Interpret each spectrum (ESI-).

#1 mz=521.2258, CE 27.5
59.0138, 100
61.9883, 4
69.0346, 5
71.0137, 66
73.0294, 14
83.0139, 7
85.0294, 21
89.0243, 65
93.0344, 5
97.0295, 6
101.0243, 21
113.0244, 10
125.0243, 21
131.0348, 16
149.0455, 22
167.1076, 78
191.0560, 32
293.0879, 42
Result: Composition C23H37O13-; not identified further. Confidence 0.99.
Structure candidates for C21H34O11 [M+CH3COO]-, most likely first: CC(C)=CCCC(C)=CC(=O)OC1OC(COC2OCC(O)C(O)C2O)C(O)C(O)C1O, p=11%; something else, p=89%
Assigned peaks: 59.0138 C2H3O2-; 69.0346 C4H5O-; 71.0137 C3H3O2-; 73.0294 C3H5O2-; 83.0139 C4H3O2-; 85.0294 C4H5O2-; 89.0243 C3H5O3-; 93.0344 C6H5O-; 97.0295 C5H5O2-; 101.0243 C4H5O3-; 113.0244 C5H5O3-; 125.0243 C6H5O3-; 131.0348 C5H7O4-; 149.0455 C5H9O5-; 167.1076 C10H15O2-; 191.0560 C7H11O6-; 293.0879 C11H17O9-

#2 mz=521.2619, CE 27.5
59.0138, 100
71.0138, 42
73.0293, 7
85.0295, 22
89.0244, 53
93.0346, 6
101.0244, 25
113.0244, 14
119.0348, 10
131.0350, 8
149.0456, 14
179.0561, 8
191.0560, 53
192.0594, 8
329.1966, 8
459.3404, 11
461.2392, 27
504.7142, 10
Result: Composition C24H41O12-; not identified further. Confidence 1.00.
Assigned peaks: 59.0138 C2H3O2-; 71.0138 C3H3O2-; 73.0293 C3H5O2-; 85.0295 C4H5O2-; 89.0244 C3H5O3-; 93.0346 C6H5O-; 101.0244 C4H5O3-; 113.0244 C5H5O3-; 119.0348 C4H7O4-; 131.0350 C5H7O4-; 149.0456 C5H9O5-; 179.0561 C6H11O6-; 191.0560 C7H11O6-; 329.1966 C17H29O6-; 461.2392 C22H37O10- (C2H4O2 lost)

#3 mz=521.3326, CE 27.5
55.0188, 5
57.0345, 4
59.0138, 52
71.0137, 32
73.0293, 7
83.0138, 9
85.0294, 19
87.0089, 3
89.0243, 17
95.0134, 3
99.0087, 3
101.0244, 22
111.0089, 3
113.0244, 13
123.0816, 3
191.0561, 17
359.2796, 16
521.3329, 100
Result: Ion C26H49O10-, likely [M-H]- of C26H50O10; structure open. Confidence 0.96.
Assigned peaks: 55.0188 C3H3O-; 57.0345 C3H5O-; 59.0138 C2H3O2-; 71.0137 C3H3O2-; 73.0293 C3H5O2-; 83.0138 C4H3O2-; 85.0294 C4H5O2-; 87.0089 C3H3O3-; 89.0243 C3H5O3-; 95.0134 C5H3O2-; 99.0087 C4H3O3-; 101.0244 C4H5O3-; 111.0089 C5H3O3-; 113.0244 C5H5O3-; 123.0816 C8H11O-; 191.0561 C7H11O6-; 359.2796 C20H39O5-; 521.3329 C26H49O10- (precursor)

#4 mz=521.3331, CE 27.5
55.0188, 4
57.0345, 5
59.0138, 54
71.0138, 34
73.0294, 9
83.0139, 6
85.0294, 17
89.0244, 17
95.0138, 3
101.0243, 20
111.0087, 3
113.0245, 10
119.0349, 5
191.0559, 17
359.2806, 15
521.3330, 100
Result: Ion C26H49O10-, likely [M-H]- of C26H50O10; structure open. Confidence 0.97.
Assigned peaks: 55.0188 C3H3O-; 57.0345 C3H5O-; 59.0138 C2H3O2-; 71.0138 C3H3O2-; 73.0294 C3H5O2-; 83.0139 C4H3O2-; 85.0294 C4H5O2-; 89.0244 C3H5O3-; 95.0138 C5H3O2-; 101.0243 C4H5O3-; 111.0087 C5H3O3-; 113.0245 C5H5O3-; 119.0349 C4H7O4-; 191.0559 C7H11O6-; 359.2806 C20H39O5-; 521.3330 C26H49O10- (precursor)

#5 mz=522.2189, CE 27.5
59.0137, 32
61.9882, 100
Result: Formula only (level 4): ion C22H36NO13-; adduct uncertain.
Assigned peaks: 59.0137 C2H3O2-

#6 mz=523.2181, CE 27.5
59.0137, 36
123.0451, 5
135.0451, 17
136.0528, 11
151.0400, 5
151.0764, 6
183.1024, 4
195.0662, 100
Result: Ion C26H35O11-, likely [M-H]- of C26H36O11; structure open. Confidence 0.97.
Assigned peaks: 59.0137 C2H3O2-; 123.0451 C7H7O2-; 135.0451 C8H7O2-; 136.0528 C8H8O2-•; 151.0400 C8H7O3-; 151.0764 C9H11O2-; 183.1024 C10H15O3-; 195.0662 C10H11O4-

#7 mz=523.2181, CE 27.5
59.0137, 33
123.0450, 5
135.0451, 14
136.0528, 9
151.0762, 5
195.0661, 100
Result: Ion C26H35O11-, likely [M-H]- of C26H36O11; structure open. Confidence 0.97.
Assigned peaks: 59.0137 C2H3O2-; 123.0450 C7H7O2-; 135.0451 C8H7O2-; 151.0762 C9H11O2-; 195.0661 C10H11O4-

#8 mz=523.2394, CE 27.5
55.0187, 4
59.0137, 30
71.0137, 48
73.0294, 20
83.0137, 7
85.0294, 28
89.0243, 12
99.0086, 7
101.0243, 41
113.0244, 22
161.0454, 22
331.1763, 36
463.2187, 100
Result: Ion C23H39O13-, likely [M+CH3COO]- of C21H36O11; structure open. Confidence 0.95.
Assigned peaks: 55.0187 C3H3O-; 59.0137 C2H3O2-; 71.0137 C3H3O2-; 73.0294 C3H5O2-; 83.0137 C4H3O2-; 85.0294 C4H5O2-; 89.0243 C3H5O3-; 99.0086 C4H3O3-; 101.0243 C4H5O3-; 113.0244 C5H5O3-; 161.0454 C6H9O5-; 331.1763 C16H27O7-; 463.2187 C21H35O11- (C2H4O2 lost)

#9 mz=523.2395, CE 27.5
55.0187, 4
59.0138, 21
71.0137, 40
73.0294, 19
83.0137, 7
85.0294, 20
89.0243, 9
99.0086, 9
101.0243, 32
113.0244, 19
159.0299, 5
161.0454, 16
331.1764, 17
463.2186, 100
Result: Ion C23H39O13-, likely [M+CH3COO]- of C21H36O11; structure open. Confidence 0.95.
Assigned peaks: 55.0187 C3H3O-; 59.0138 C2H3O2-; 71.0137 C3H3O2-; 73.0294 C3H5O2-; 83.0137 C4H3O2-; 85.0294 C4H5O2-; 89.0243 C3H5O3-; 99.0086 C4H3O3-; 101.0243 C4H5O3-; 113.0244 C5H5O3-; 159.0299 C6H7O5-; 161.0454 C6H9O5-; 331.1764 C16H27O7-; 463.2186 C21H35O11- (C2H4O2 lost)

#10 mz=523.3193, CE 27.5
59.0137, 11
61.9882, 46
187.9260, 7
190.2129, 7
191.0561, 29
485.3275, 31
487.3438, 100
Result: Composition C30H48ClO5-; not identified further. Confidence 0.95.
Assigned peaks: 59.0137 C2H3O2-; 487.3438 C30H47O5- (HCl lost)

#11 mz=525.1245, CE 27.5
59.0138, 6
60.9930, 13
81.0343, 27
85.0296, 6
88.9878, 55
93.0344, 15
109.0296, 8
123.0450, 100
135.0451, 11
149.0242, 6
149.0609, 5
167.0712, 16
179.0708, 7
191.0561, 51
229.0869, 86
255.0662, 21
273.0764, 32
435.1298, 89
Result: Tentative composition C23H25O14-. Confidence 0.83.
Assigned peaks: 59.0138 C2H3O2-; 60.9930 CHO3-; 81.0343 C5H5O-; 85.0296 C4H5O2-; 88.9878 C2HO4-; 93.0344 C6H5O-; 109.0296 C6H5O2-; 123.0450 C7H7O2-; 135.0451 C8H7O2-; 149.0242 C8H5O3-; 149.0609 C9H9O2-; 167.0712 C9H11O3-; 179.0708 C10H11O3-; 191.0561 C7H11O6-; 229.0869 C14H13O3-; 255.0662 C15H11O4-; 273.0764 C15H13O5-; 435.1298 C21H23O10- (C2H2O4 lost)

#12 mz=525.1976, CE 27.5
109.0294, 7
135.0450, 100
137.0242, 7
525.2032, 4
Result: Composition C25H33O12-; not identified further. Confidence 0.95.
Assigned peaks: 109.0294 C6H5O2-; 135.0450 C8H7O2-; 137.0242 C7H5O3-; 525.2032 C25H33O12- (precursor)

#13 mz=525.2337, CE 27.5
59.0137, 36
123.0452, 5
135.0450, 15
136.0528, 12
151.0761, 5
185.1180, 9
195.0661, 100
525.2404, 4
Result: Tentative composition C26H37O11-. Confidence 0.80.
Assigned peaks: 59.0137 C2H3O2-; 123.0452 C7H7O2-; 135.0450 C8H7O2-; 136.0528 C8H8O2-•; 151.0761 C9H11O2-; 185.1180 C10H17O3-; 195.0661 C10H11O4-

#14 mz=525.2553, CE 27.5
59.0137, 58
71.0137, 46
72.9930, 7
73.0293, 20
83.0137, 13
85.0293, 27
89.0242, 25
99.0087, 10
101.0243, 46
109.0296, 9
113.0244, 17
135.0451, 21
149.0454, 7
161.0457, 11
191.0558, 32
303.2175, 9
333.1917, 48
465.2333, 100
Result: Composition C23H41O13-; not identified further. Confidence 1.00.
Assigned peaks: 59.0137 C2H3O2-; 71.0137 C3H3O2-; 72.9930 C2HO3-; 73.0293 C3H5O2-; 83.0137 C4H3O2-; 85.0293 C4H5O2-; 89.0242 C3H5O3-; 99.0087 C4H3O3-; 101.0243 C4H5O3-; 109.0296 C6H5O2-; 113.0244 C5H5O3-; 135.0451 C8H7O2-; 149.0454 C5H9O5-; 161.0457 C6H9O5-; 191.0558 C7H11O6-; 303.2175 C16H31O5-; 333.1917 C16H29O7-; 465.2333 C21H37O11- (C2H4O2 lost)

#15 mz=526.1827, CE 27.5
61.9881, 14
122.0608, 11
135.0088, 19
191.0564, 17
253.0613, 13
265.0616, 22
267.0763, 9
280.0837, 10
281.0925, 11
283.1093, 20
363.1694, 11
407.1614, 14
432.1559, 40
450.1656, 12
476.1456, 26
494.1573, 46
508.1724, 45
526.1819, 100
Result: Composition C26H28N3O9-; not identified further. Confidence 0.95.
Assigned peaks: 122.0608 C7H8NO-; 191.0564 C7H11O6-; 253.0613 C14H9N2O3-; 265.0616 C15H9N2O3-; 267.0763 C15H11N2O3-; 281.0925 C16H13N2O3-; 283.1093 C16H15N2O3-; 407.1614 C23H23N2O5-; 432.1559 C24H22N3O5- (C2H6O4 lost); 450.1656 C24H24N3O6- (C2H4O3 lost); 476.1456 C25H22N3O7- (CH6O2 lost); 494.1573 C25H24N3O8- (CH4O lost); 508.1724 C26H26N3O8- (H2O lost); 526.1819 C26H28N3O9- (precursor)

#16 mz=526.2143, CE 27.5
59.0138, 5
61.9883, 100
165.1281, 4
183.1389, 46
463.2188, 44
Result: Composition C21H36NO14-; not identified further. Confidence 0.93.
Assigned peaks: 59.0138 C2H3O2-; 165.1281 C11H17O-; 183.1389 C11H19O2-

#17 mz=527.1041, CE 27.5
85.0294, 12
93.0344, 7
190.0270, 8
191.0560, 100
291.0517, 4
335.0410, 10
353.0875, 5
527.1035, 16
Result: Ion C22H23O15-, likely [M-H]- of C22H24O15; structure open. Confidence 0.94.
Assigned peaks: 85.0294 C4H5O2-; 93.0344 C6H5O-; 191.0560 C7H11O6-; 291.0517 C14H11O7-; 335.0410 C15H11O9-; 353.0875 C16H17O9-; 527.1035 C22H23O15- (precursor)

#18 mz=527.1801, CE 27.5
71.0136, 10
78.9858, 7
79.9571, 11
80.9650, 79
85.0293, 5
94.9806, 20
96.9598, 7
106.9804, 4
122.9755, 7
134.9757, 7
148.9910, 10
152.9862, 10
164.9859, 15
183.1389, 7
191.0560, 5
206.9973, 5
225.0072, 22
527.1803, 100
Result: Ion C21H35O13S-, likely [M-H]- of C21H36O13S; structure open. Confidence 0.97.
Assigned peaks: 71.0136 C3H3O2-; 78.9858 CH3O2S-; 80.9650 HO3S-; 85.0293 C4H5O2-; 94.9806 CH3O3S-; 96.9598 HO4S-; 106.9804 C2H3O3S-; 122.9755 C2H3O4S-; 134.9757 C3H3O4S-; 148.9910 C4H5O4S-; 152.9862 C3H5O5S-; 164.9859 C4H5O5S-; 183.1389 C11H19O2-; 191.0560 C7H11O6-; 206.9973 C6H7O6S-; 225.0072 C6H9O7S-; 527.1803 C21H35O13S- (precursor)

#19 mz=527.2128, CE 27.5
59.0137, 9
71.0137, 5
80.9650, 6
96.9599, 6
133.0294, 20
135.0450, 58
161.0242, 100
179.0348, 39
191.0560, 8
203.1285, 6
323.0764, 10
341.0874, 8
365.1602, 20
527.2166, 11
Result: Ion C25H35O12-, likely [M-H]- of C25H36O12; structure open. Confidence 0.98.
Assigned peaks: 59.0137 C2H3O2-; 71.0137 C3H3O2-; 133.0294 C8H5O2-; 135.0450 C8H7O2-; 161.0242 C9H5O3-; 179.0348 C9H7O4-; 191.0560 C7H11O6-; 203.1285 C10H19O4-; 323.0764 C15H15O8-; 341.0874 C15H17O9-; 365.1602 C19H25O7-; 527.2166 C25H35O12- (precursor)

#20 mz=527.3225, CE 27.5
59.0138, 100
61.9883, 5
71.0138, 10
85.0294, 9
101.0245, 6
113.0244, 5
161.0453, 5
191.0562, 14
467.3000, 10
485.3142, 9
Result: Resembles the [M+HCOO]- spectrum of a known compound (CC1(O)CC23CCC4C(C)(C)C(OC5OC(CO)C(O)C(O)C5O)CCC4(C)C2CCC1C3, m/z 513.3069); the precursor differs by +CH2. Formula C27H46O7, [M+HCOO]-. Suggests one more CH2 (methylated form or homolog). The link is tentative.
Assigned peaks: 59.0138 C2H3O2-; 71.0138 C3H3O2-; 85.0294 C4H5O2-; 101.0245 C4H5O3-; 113.0244 C5H5O3-; 161.0453 C6H9O5-; 467.3000 C26H43O7- (C2H4O2 lost)

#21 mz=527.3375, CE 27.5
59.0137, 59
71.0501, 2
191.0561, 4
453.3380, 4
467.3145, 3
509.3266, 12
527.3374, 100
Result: Ion C32H47O6-, likely [M-H]- of C32H48O6; structure open. Class: Prenol lipids. Confidence 0.98.
Assigned peaks: 59.0137 C2H3O2-; 71.0501 C4H7O-; 191.0561 C7H11O6-; 453.3380 C30H45O3- (C2H2O3 lost); 467.3145 C30H43O4- (C2H4O2 lost); 509.3266 C32H45O5- (H2O lost); 527.3374 C32H47O6- (precursor)

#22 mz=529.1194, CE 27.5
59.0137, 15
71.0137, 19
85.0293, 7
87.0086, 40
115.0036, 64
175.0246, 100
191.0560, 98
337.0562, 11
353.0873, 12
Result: Ion C22H25O15-, likely [M-H]- of C22H26O15; structure open. Confidence 0.98.
Assigned peaks: 59.0137 C2H3O2-; 71.0137 C3H3O2-; 85.0293 C4H5O2-; 87.0086 C3H3O3-; 115.0036 C4H3O4-; 175.0246 C6H7O6-; 191.0560 C7H11O6-; 337.0562 C15H13O9-; 353.0873 C16H17O9-

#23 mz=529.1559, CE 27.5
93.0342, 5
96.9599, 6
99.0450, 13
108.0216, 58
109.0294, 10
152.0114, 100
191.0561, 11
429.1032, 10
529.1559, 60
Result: Formula C23H30O14 ([M-H]-), rings plus double bonds: 9. No structure assigned.
Assigned peaks: 93.0342 C6H5O-; 99.0450 C5H7O2-; 108.0216 C6H4O2-•; 109.0294 C6H5O2-; 152.0114 C7H4O4-•; 191.0561 C7H11O6-; 429.1032 C18H21O12-; 529.1559 C23H29O14- (precursor)

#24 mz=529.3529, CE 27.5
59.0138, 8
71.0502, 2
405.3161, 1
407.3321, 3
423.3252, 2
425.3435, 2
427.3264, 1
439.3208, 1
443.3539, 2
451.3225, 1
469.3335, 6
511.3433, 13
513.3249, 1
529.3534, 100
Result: Composition C32H49O6-; not identified further. Class: Prenol lipids. Confidence 1.00.
Assigned peaks: 59.0138 C2H3O2-; 71.0502 C4H7O-; 405.3161 C29H41O-; 407.3321 C29H43O-; 423.3252 C29H43O2-; 425.3435 C29H45O2-; 439.3208 C29H43O3- (C3H6O3 lost); 443.3539 C29H47O3- (C3H2O3 lost); 451.3225 C30H43O3- (C2H6O3 lost); 469.3335 C30H45O4- (C2H4O2 lost); 511.3433 C32H47O5- (H2O lost); 529.3534 C32H49O6- (precursor)

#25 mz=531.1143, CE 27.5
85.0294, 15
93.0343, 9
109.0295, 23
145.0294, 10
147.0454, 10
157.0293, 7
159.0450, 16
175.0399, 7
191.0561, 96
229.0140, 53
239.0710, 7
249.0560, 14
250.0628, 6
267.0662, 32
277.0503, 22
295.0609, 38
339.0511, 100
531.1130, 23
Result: Ion C25H23O13-, likely [M-H]- of C25H24O13; structure open. Confidence 0.99.
Structure candidates for C25H24O13 [M-H]-, most likely first: O=C(O)CC1OCC(O)C(O)C1OC(=O)C1=Cc2cc(O)c(O)cc2C(c2ccc(O)c(O)c2)C1C(=O)O, p=25%; O=C(O)C1=Cc2cc(O)c(O)cc2C(c2ccc(O)c(O)c2)C1C(=O)OC1CC(O)(C(=O)O)CC(O)C1O (in silico), p=4%; something else, p=71%
Assigned peaks: 85.0294 C4H5O2-; 93.0343 C6H5O-; 109.0295 C6H5O2-; 145.0294 C9H5O2-; 147.0454 C9H7O2-; 159.0450 C10H7O2-; 175.0399 C10H7O3-; 191.0561 C7H11O6-; 239.0710 C15H11O3-; 249.0560 C16H9O3-; 267.0662 C16H11O4-; 277.0503 C17H9O4-; 295.0609 C17H11O5-; 339.0511 C18H11O7-; 531.1130 C25H23O13- (precursor)

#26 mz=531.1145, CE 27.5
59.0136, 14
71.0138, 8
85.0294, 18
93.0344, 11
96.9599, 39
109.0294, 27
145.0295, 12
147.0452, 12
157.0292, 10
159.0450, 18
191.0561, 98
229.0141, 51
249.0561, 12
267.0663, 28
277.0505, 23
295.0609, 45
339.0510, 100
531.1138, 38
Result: Ion C25H23O13-, likely [M-H]- of C25H24O13; structure open. Confidence 0.98.
Structure candidates for C25H24O13 [M-H]-, most likely first: O=C(O)CC1OCC(O)C(O)C1OC(=O)C1=Cc2cc(O)c(O)cc2C(c2ccc(O)c(O)c2)C1C(=O)O, p=25%; O=C(O)C1=Cc2cc(O)c(O)cc2C(c2ccc(O)c(O)c2)C1C(=O)OC1CC(O)(C(=O)O)CC(O)C1O (in silico), p=4%; something else, p=71%
Assigned peaks: 59.0136 C2H3O2-; 71.0138 C3H3O2-; 85.0294 C4H5O2-; 93.0344 C6H5O-; 109.0294 C6H5O2-; 145.0295 C9H5O2-; 147.0452 C9H7O2-; 159.0450 C10H7O2-; 191.0561 C7H11O6-; 249.0561 C16H9O3-; 267.0663 C16H11O4-; 277.0505 C17H9O4-; 295.0609 C17H11O5-; 339.0510 C18H11O7-; 531.1138 C25H23O13- (precursor)

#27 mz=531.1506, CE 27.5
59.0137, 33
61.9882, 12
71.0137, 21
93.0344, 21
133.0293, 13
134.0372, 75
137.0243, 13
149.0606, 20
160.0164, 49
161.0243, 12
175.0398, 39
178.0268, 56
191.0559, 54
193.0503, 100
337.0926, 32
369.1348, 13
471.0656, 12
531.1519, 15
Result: Composition C26H27O12-; not identified further. Class: Cinnamic acids and derivatives. Confidence 0.98.
Assigned peaks: 59.0137 C2H3O2-; 71.0137 C3H3O2-; 93.0344 C6H5O-; 133.0293 C8H5O2-; 134.0372 C8H6O2-•; 137.0243 C7H5O3-; 149.0606 C9H9O2-; 161.0243 C9H5O3-; 175.0398 C10H7O3-; 178.0268 C9H6O4-•; 191.0559 C7H11O6-; 193.0503 C10H9O4-; 337.0926 C16H17O8-; 369.1348 C21H21O6-; 531.1519 C26H27O12- (precursor)

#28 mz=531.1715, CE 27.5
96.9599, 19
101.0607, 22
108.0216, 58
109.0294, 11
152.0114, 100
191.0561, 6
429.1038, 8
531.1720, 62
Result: Ion C23H31O14-, likely [M-H]- of C23H32O14; structure open. Class: Organooxygen compounds. Confidence 0.96.
Assigned peaks: 101.0607 C5H9O2-; 108.0216 C6H4O2-•; 109.0294 C6H5O2-; 152.0114 C7H4O4-•; 191.0561 C7H11O6-; 429.1038 C18H21O12-; 531.1720 C23H31O14- (precursor)

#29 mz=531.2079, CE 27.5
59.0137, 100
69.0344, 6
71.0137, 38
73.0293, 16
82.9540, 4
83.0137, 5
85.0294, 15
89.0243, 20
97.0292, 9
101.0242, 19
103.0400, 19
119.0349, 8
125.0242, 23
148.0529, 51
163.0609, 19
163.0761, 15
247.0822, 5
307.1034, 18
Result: Composition C24H35O13-; not identified further. Confidence 0.99.
Assigned peaks: 59.0137 C2H3O2-; 69.0344 C4H5O-; 71.0137 C3H3O2-; 73.0293 C3H5O2-; 83.0137 C4H3O2-; 85.0294 C4H5O2-; 89.0243 C3H5O3-; 97.0292 C5H5O2-; 101.0242 C4H5O3-; 103.0400 C4H7O3-; 119.0349 C4H7O4-; 125.0242 C6H5O3-; 148.0529 C9H8O2-•; 163.0609 C6H11O5-; 163.0761 C10H11O2-; 247.0822 C10H15O7-; 307.1034 C12H19O9-

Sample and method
Species named by the depositors: Nerium oleander
Mass spectrometer: Q Exactive
Project: Reference metabolome of Nerium oleander, several tissues, redundant spectra removed
